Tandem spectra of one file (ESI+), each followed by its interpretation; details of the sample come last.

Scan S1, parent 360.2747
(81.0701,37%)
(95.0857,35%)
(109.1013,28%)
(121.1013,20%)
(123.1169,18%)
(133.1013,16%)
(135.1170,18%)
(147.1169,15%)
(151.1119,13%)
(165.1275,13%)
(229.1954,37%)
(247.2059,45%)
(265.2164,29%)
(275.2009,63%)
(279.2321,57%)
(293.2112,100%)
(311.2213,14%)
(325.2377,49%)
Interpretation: Composition C19H38NO5+; not identified further. Confidence 1.00. Retention 572 s.
Assigned peaks: 81.0701: C6H9+ | 95.0857: C7H11+ | 109.1013: C8H13+ | 121.1013: C9H13+ | 123.1169: C9H15+ | 133.1013: C10H13+ | 135.1170: C10H15+ | 147.1169: C11H15+ | 151.1119: C10H15O+ | 165.1275: C11H17O+ | 229.1954: C17H25+ | 247.2059: C17H27O+ | 265.2164: C17H29O2+ | 275.2009: C18H27O2+ | 279.2321: C18H31O2+ | 293.2112: C18H29O3+ | 311.2213: C18H31O4+ | 325.2377: C19H33O4+

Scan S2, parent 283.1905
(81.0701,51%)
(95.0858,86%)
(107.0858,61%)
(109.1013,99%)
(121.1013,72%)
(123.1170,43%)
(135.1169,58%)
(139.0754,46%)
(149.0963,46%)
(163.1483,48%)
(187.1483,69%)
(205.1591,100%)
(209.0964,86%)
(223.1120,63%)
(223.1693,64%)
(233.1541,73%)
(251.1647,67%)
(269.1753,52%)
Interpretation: Composition C16H27O4+; not identified further. Confidence 0.93. Retention 571 s.
Assigned peaks: 81.0701: C6H9+ | 95.0858: C7H11+ | 107.0858: C8H11+ | 109.1013: C8H13+ | 121.1013: C9H13+ | 123.1170: C9H15+ | 135.1169: C10H15+ | 139.0754: C8H11O2+ | 149.0963: C10H13O+ | 163.1483: C12H19+ | 187.1483: C14H19+ | 205.1591: C14H21O+ | 223.1693: C14H23O2+ | 233.1541: C15H21O2+ | 251.1647: C15H23O3+ | 269.1753: C15H25O4+

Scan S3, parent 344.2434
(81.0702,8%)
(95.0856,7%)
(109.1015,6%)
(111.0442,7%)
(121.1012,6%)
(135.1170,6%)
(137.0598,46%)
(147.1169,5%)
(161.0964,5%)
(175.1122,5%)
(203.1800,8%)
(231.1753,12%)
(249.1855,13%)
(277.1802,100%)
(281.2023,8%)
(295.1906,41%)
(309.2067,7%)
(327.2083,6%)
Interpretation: Ion C18H34NO5+, likely [M+NH4]+ of C18H30O5; structure open. Confidence 0.98. Retention 569 s.
Assigned peaks: 81.0702: C6H9+ | 95.0856: C7H11+ | 109.1015: C8H13+ | 111.0442: C6H7O2+ | 121.1012: C9H13+ | 135.1170: C10H15+ | 137.0598: C8H9O2+ | 147.1169: C11H15+ | 161.0964: C11H13O+ | 175.1122: C12H15O+ | 203.1800: C15H23+ | 231.1753: C16H23O+ | 249.1855: C16H25O2+ | 277.1802: C17H25O3+ | 295.1906: C17H27O4+ | 309.2067: C18H29O4+
Candidates for C18H30O5 [M+NH4]+, with the chance of each: 11-(2-methoxy-3,4-dimethyl-5-oxofuran-2-yl)undecanoic acid, COC1(CCCCCCCCCCC(=O)O)OC(=O)C(C)=C1C (0.21) | COC(=O)CCCCCCCCCCC1(O)OC(=O)C(C)=C1C (0.05) | methyl 13-oxo-13-(2-oxooxolan-3-yl)tridecanoate, COC(=O)CCCCCCCCCCCC(=O)C1CCOC1=O (0.04) | other (0.70)

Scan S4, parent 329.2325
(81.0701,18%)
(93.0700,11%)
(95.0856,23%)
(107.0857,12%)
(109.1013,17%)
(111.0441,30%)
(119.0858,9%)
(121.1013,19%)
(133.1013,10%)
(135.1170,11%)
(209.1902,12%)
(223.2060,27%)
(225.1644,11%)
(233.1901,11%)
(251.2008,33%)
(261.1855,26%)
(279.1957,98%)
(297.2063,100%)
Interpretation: Ion C18H33O5+, likely [M+H]+ of C18H32O5; structure open. Confidence 0.97. Retention 573 s.
Assigned peaks: 81.0701: C6H9+ | 93.0700: C7H9+ | 95.0856: C7H11+ | 107.0857: C8H11+ | 109.1013: C8H13+ | 111.0441: C6H7O2+ | 119.0858: C9H11+ | 121.1013: C9H13+ | 133.1013: C10H13+ | 135.1170: C10H15+ | 209.1902: C14H25O+ | 223.2060: C15H27O+ | 225.1644: C17H21+ | 233.1901: C16H25O+ | 251.2008: C16H27O2+ | 261.1855: C17H25O2+ | 279.1957: C17H27O3+ | 297.2063: C17H29O4+

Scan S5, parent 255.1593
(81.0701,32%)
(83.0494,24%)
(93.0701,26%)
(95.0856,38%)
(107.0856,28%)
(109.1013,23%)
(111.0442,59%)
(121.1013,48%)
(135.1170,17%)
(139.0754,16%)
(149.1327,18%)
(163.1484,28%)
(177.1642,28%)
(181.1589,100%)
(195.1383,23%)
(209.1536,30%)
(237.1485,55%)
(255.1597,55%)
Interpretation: Composition C14H23O4+; not identified further. Confidence 1.00. Retention 572 s.
Assigned peaks: 81.0701: C6H9+ | 83.0494: C5H7O+ | 93.0701: C7H9+ | 95.0856: C7H11+ | 107.0856: C8H11+ | 109.1013: C8H13+ | 111.0442: C6H7O2+ | 121.1013: C9H13+ | 135.1170: C10H15+ | 139.0754: C8H11O2+ | 149.1327: C11H17+ | 163.1484: C12H19+ | 177.1642: C13H21+ | 181.1589: C12H21O+ | 195.1383: C12H19O2+ | 209.1536: C13H21O2+ | 237.1485: C14H21O3+ | 255.1597: C14H23O4+ (precursor)

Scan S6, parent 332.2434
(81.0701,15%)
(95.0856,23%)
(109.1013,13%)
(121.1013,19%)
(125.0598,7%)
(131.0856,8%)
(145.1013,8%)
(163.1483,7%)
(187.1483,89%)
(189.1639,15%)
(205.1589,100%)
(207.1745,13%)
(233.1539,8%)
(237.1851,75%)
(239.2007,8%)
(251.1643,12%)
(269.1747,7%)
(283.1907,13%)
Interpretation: Composition C17H34NO5+; not identified further. Confidence 1.00. Retention 572 s.
Assigned peaks: 81.0701: C6H9+ | 95.0856: C7H11+ | 109.1013: C8H13+ | 121.1013: C9H13+ | 125.0598: C7H9O2+ | 131.0856: C10H11+ | 145.1013: C11H13+ | 163.1483: C12H19+ | 187.1483: C14H19+ | 189.1639: C14H21+ | 205.1589: C14H21O+ | 207.1745: C14H23O+ | 233.1539: C15H21O2+ | 237.1851: C15H25O2+ | 239.2007: C15H27O2+ | 251.1643: C15H23O3+ | 269.1747: C15H25O4+ | 283.1907: C16H27O4+

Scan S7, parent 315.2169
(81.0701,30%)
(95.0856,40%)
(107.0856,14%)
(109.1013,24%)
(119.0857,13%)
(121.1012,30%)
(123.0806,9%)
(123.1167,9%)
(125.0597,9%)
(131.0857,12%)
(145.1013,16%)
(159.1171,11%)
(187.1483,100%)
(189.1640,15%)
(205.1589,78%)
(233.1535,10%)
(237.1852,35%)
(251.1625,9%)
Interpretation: Ion C17H31O5+, likely [M+H]+ of C17H30O5; structure open. Confidence 0.98. Retention 571 s.
Assigned peaks: 81.0701: C6H9+ | 95.0856: C7H11+ | 107.0856: C8H11+ | 109.1013: C8H13+ | 119.0857: C9H11+ | 121.1012: C9H13+ | 123.0806: C8H11O+ | 123.1167: C9H15+ | 125.0597: C7H9O2+ | 131.0857: C10H11+ | 145.1013: C11H13+ | 159.1171: C12H15+ | 187.1483: C14H19+ | 189.1640: C14H21+ | 205.1589: C14H21O+ | 233.1535: C15H21O2+ | 237.1852: C15H25O2+

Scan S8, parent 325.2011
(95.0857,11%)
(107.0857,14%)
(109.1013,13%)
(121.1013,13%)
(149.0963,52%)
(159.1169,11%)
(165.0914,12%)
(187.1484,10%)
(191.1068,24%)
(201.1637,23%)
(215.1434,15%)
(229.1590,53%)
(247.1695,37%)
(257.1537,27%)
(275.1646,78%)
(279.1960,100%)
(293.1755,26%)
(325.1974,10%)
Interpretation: Composition C18H29O5+; not identified further. Confidence 1.00. Retention 570 s.
Assigned peaks: 95.0857: C7H11+ | 107.0857: C8H11+ | 109.1013: C8H13+ | 121.1013: C9H13+ | 149.0963: C10H13O+ | 159.1169: C12H15+ | 165.0914: C10H13O2+ | 187.1484: C14H19+ | 191.1068: C12H15O2+ | 201.1637: C15H21+ | 215.1434: C15H19O+ | 229.1590: C16H21O+ | 247.1695: C16H23O2+ | 257.1537: C17H21O2+ | 275.1646: C17H23O3+ | 279.1960: C17H27O3+ | 293.1755: C17H25O4+ | 325.1974: C18H29O5+ (precursor)

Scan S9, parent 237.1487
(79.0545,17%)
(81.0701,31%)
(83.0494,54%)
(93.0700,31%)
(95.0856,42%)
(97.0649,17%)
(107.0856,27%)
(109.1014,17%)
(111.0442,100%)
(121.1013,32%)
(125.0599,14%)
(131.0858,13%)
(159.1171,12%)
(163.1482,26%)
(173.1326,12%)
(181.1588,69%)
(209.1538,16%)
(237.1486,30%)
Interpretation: Composition C14H21O3+; not identified further. Confidence 1.00. Retention 571 s.
Assigned peaks: 79.0545: C6H7+ | 81.0701: C6H9+ | 83.0494: C5H7O+ | 93.0700: C7H9+ | 95.0856: C7H11+ | 97.0649: C6H9O+ | 107.0856: C8H11+ | 109.1014: C8H13+ | 111.0442: C6H7O2+ | 121.1013: C9H13+ | 125.0599: C7H9O2+ | 131.0858: C10H11+ | 159.1171: C12H15+ | 163.1482: C12H19+ | 173.1326: C13H17+ | 181.1588: C12H21O+ | 209.1538: C13H21O2+ | 237.1486: C14H21O3+ (precursor)

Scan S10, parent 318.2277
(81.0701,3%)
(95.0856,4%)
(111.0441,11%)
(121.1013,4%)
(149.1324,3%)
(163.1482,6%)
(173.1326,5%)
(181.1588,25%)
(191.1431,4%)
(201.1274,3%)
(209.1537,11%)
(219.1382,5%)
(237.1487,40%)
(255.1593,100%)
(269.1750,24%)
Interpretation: Composition C16H32NO5+; not identified further. Confidence 0.99. Retention 573 s.
Assigned peaks: 95.0856: C7H11+ | 111.0441: C6H7O2+ | 163.1482: C12H19+ | 173.1326: C13H17+ | 181.1588: C12H21O+ | 191.1431: C13H19O+ | 209.1537: C13H21O2+ | 219.1382: C14H19O2+ | 237.1487: C14H21O3+ | 255.1593: C14H23O4+ | 269.1750: C15H25O4+

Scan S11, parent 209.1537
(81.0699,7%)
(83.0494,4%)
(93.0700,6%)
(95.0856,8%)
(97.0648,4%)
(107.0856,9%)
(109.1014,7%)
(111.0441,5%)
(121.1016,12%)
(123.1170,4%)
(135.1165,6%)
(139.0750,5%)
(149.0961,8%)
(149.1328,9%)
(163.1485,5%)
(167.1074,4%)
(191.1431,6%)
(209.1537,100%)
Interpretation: Composition C13H21O2+; not identified further. Confidence 1.00. Retention 573 s.
Assigned peaks: 81.0699: C6H9+ | 83.0494: C5H7O+ | 93.0700: C7H9+ | 95.0856: C7H11+ | 97.0648: C6H9O+ | 107.0856: C8H11+ | 109.1014: C8H13+ | 111.0441: C6H7O2+ | 121.1016: C9H13+ | 123.1170: C9H15+ | 135.1165: C10H15+ | 139.0750: C8H11O2+ | 149.0961: C10H13O+ | 149.1328: C11H17+ | 163.1485: C12H19+ | 167.1074: C10H15O2+ | 191.1431: C13H19O+ | 209.1537: C13H21O2+ (precursor)

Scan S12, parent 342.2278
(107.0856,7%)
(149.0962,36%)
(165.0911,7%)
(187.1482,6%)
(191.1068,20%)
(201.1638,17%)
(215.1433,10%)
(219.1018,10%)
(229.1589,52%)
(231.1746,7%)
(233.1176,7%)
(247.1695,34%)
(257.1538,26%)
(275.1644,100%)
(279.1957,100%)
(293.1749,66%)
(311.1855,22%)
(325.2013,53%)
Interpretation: Ion C18H32NO5+, likely [M+NH4]+ of C18H28O5; structure open. Confidence 0.99. Retention 570 s.
Assigned peaks: 107.0856: C8H11+ | 149.0962: C10H13O+ | 165.0911: C10H13O2+ | 187.1482: C14H19+ | 201.1638: C15H21+ | 215.1433: C15H19O+ | 229.1589: C16H21O+ | 231.1746: C16H23O+ | 247.1695: C16H23O2+ | 257.1538: C17H21O2+ | 275.1644: C17H23O3+ | 279.1957: C17H27O3+ | 293.1749: C17H25O4+ | 311.1855: C17H27O5+ | 325.2013: C18H29O5+

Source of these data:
Source given for the study: environmental samples
Extract: PPL solid-phase extraction
Material: algae extract 5% in marine DOM
Method: laboratory 1
Title: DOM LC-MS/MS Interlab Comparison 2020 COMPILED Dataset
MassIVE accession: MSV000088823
